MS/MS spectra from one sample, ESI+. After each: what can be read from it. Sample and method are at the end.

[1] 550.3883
60.0813/7% [C3H10N+]; 64.9779/3%; 80.9482/3%; 86.0965/16% [C5H12N+]; 90.9767/6%; 91.8890/6%; 104.1071/91% [C5H14NO+]; 113.0209/4%; 125.0001/7% [C2H6O4P+]; 169.1643/3%; 184.0737/100% [C5H15NO4P+]; 185.0770/5%; 192.2439/3%; 208.8299/3%; 217.8181/3%; 230.0046/3%; 369.9013/3%; 550.3887/4% [C28H57NO7P+ precursor]
Annotation: Level 3: LPC 20:1 | C28H56NO7P | [M+H]+. Double-bond position and branching are not determined. tR 355 s.

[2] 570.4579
87.0441/5% [C4H7O2+]; 89.0597/100% [C4H9O2+]; 90.0632/3%; 91.8903/3%; 133.0862/56% [C6H13O3+]; 134.0897/2%; 177.1122/15% [C8H17O4+]; 371.2275/10% [C16H35O9+]
Annotation: Ion C29H64NO9+, likely [M+NH4]+ of C29H60O9; structure open. Likely class: Organooxygen compounds. tR 372 s.
Chance of each structure for C29H60O9 [M+NH4]+: CCCCCCCCCCCC(C)OCCOCCOCCOCCOCCOCCOCCOCCO 0.26 | CCCCCCCCCCCCCOCCOCCOCCOCCOCCOCCOCCOCCO 0.14 | CCCCCCCCCCC(CC)OCCOCCOCCOCCOCCOCCOCCOCCO (in silico) 0.04 | CCCCCCC(CCCCCC)OCCOCCOCCOCCOCCOCCOCCOCCO (in silico) 0.03 | not listed 0.53

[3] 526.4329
57.0703/2%; 59.9605/2%; 73.0651/3%; 83.1185/2%; 85.1014/3%; 89.0597/100%; 90.0630/5%; 90.9768/4%; 133.0862/66%; 177.1123/8%; 257.2963/3%; 264.0784/2%; 272.1340/3%; 327.2018/20% [C14H31O8+]; 328.2057/6%; 337.0334/3%; 414.2940/3%
Annotation: Ion C27H60NO8+, likely [M+NH4]+ of C27H56O8; structure open. tR 372 s.
Chance of each structure for C27H56O8 [M+NH4]+: CCCCCCCCCCCCCOCCOCCOCCOCCOCCOCCOCCO 0.19 | CCCCCCCCCCCC(C)OCCOCCOCCOCCOCCOCCOCCO (in silico) 0.10 | not listed 0.71

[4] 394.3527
57.0704/4% [C4H9+]; 71.0858/3%; 85.0649/5% [C5H9O+]; 85.1014/2%; 89.0597/98%; 90.0631/6%; 90.9765/3%; 91.8888/3%; 107.0704/8% [C4H11O3+]; 133.0862/49%; 134.0894/3%; 151.0968/9% [C6H15O4+]; 177.1124/7%; 190.1912/2%; 195.1232/100% [C8H19O5+]; 196.1266/10%; 207.9041/2%; 394.3472/3%
Annotation: Ion C21H48NO5+, likely [M+NH4]+ of C21H44O5; structure open. tR 376 s.
Chance of each structure for C21H44O5 [M+NH4]+: 2-[2-[2-(2-tridecoxyethoxy)ethoxy]ethoxy]ethanol, CCCCCCCCCCCCCOCCOCCOCCOCCO 0.13 | 2-[2-[2-(2-tridecan-7-yloxyethoxy)ethoxy]ethoxy]ethanol, CCCCCCC(CCCCCC)OCCOCCOCCOCCO 0.06 | CCCCCCCCCCCC(C)OCCOCCOCCOCCO (in silico) 0.04 | not listed 0.77

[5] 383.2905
57.0704/9% [C4H9+]; 71.0858/5% [C5H11+]; 90.9766/4%; 95.0857/4% [C7H11+]; 111.0445/3%; 112.8509/3%; 121.1013/15% [C9H13+]; 125.0602/3%; 134.0968/9% [C9H12N+]; 148.1122/13% [C10H14N+]; 149.0963/11% [C10H13O+]; 166.1228/9% [C10H16NO+]; 167.1068/16% [C10H15O2+]; 168.1103/3%; 176.1073/17% [C11H14NO+]; 177.1105/4%; 194.1181/100% [C11H16NO2+]; 195.1216/10%; 212.1284/44% [C11H18NO3+]; 213.1317/9%; 254.1389/5% [C13H20NO4+]; 324.2538/9% [C19H34NO3+]
Annotation: Ion C21H39N2O4+, likely [M+NH4]+ of C21H35NO4; structure open. tR 378 s.

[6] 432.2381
57.0703/5% [C4H9+]; 69.0339/6% [C4H5O+]; 69.0703/3%; 71.0858/3%; 80.9478/4%; 83.0857/5% [C6H11+]; 90.9767/10%; 107.0856/12% [C8H11+]; 119.0857/100% [C9H11+]; 120.0892/8%; 129.0548/4%; 135.0807/34% [C9H11O+]; 136.0838/3%; 143.9279/3%; 156.9617/3%; 165.0912/46% [C10H13O2+]; 166.0947/8%; 200.8982/3%; 205.9632/3%; 226.9510/4%; 237.0941/3%; 354.7312/4%
Annotation: The ion is C24H34NO6+. tR 380 s.

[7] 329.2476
67.0546/26% [C5H7+]; 81.0701/39% [C6H9+]; 91.0542/21% [C7H7+]; 93.0699/35% [C7H9+]; 95.0856/24% [C7H11+]; 107.0856/21% [C8H11+]; 109.1013/26% [C8H13+]; 119.0857/33% [C9H11+]; 121.1013/39% [C9H13+]; 123.1170/22% [C9H15+]; 131.0857/22% [C10H11+]; 133.1014/41% [C10H13+]; 135.1171/24% [C10H15+]; 145.1015/29% [C11H13+]; 147.1170/31% [C11H15+]; 161.1325/22% [C12H17+]; 163.1481/21% [C12H19+]; 173.1327/24% [C13H17+]; 175.1484/28% [C13H19+]; 215.1796/20% [C16H23+]; 311.2373/17% [C22H31O+]; 329.2473/100% [C22H33O2+ precursor]
Annotation: The ion is C22H33O2+. tR 390 s.

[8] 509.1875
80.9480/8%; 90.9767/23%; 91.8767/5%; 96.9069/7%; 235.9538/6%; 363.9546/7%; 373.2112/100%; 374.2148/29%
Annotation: No annotation. tR 390 s.

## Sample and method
Source: Mus musculus
MS platform: Q Exactive
Material: feces
Data set: Mono-Colonized GF Reporter Mice
